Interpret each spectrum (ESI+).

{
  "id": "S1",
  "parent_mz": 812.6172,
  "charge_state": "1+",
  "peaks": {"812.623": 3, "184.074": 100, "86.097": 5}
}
Lipid PC 38:3 (C46H86NO8P, [M+H]+); chains and positions are not fixed. RT 605 s. CE 25.
Peaks: m/z 812.623 C46H87NO8P+ (precursor) | m/z 184.074 C5H15NO4P+ | m/z 86.097 C5H12N+

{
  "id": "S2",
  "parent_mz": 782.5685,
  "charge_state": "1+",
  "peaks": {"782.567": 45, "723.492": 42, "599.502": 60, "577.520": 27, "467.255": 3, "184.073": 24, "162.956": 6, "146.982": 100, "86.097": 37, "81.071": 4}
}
Lipid PC 34:1 (C42H82NO8P, [M+Na]+); chains and positions are not fixed. RT 605 s. CE 25.
Peaks: m/z 782.567 C42H82NNaO8P+ (precursor) | m/z 577.520 C35H70NaO4+ | m/z 146.982 C2H5NaO4P+ | m/z 86.097 C5H12N+

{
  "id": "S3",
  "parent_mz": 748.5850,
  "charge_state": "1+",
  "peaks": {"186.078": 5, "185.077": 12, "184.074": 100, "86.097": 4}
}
Lipid: PC 33:0 (C41H82NO8P, [M+H]+). RT 607 s. CE 25.
Peaks: m/z 184.074 C5H15NO4P+ | m/z 86.097 C5H12N+

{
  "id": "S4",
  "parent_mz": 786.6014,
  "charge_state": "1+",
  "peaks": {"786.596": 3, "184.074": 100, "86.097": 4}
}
The ion is C44H85NO8P+. Likely class: Glycerophospholipids. RT 608 s. CE 25.
Peaks: m/z 786.596 C44H85NO8P+ (precursor) | m/z 184.074 C5H15NO4P+ | m/z 86.097 C5H12N+

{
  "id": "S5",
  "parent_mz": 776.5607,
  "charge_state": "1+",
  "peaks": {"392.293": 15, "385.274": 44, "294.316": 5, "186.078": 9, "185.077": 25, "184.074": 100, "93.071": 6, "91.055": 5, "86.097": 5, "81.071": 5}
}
The ion is C45H79NO7P+. Likely class: Glycerophospholipids. RT 608 s. CE 25.
Peaks: m/z 385.274 C18H42O6P+ | m/z 184.074 C5H15NO4P+ | m/z 93.071 C7H9+ | m/z 91.055 C7H7+ | m/z 86.097 C5H12N+ | m/z 81.071 C6H9+

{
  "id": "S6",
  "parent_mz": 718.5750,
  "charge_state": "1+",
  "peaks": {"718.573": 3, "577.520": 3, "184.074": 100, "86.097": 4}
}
Likely formula C40H80NO7P ([M+H]+, ion C40H81NO7P+). RT 609 s. CE 25.
Peaks: m/z 718.573 C40H81NO7P+ (precursor) | m/z 184.074 C5H15NO4P+

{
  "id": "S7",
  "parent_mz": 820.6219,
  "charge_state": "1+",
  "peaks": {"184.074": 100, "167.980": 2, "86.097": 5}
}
Lipid: PC O-40:6 (C48H86NO7P, [M+H]+). RT 609 s. CE 25.
Peaks: m/z 184.074 C5H15NO4P+ | m/z 86.097 C5H12N+

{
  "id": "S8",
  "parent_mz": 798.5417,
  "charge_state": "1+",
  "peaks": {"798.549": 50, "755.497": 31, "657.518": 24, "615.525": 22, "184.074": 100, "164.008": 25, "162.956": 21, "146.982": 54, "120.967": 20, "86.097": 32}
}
The ion is C42H82KNO8P+. Likely class: Glycerophospholipids. This ion alone may not settle the call. RT 611 s. CE 25.
Peaks: m/z 798.549 C42H82KNO8P+ (precursor) | m/z 162.956 C2H5KO4P+ | m/z 86.097 C5H12N+

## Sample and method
Source: Homo sapiens
Instrument: Thermo Q Exactive Orbitrap
Sample metadata: a blank or control run
Material: renal cancer cells
Extract: methanol-chloroform lipid extraction
Genotype: control shRNA (shNC)
Medium: DMEM with 10% fetal bovine serum
Strain: RCC4
Method: positive ion mode
Data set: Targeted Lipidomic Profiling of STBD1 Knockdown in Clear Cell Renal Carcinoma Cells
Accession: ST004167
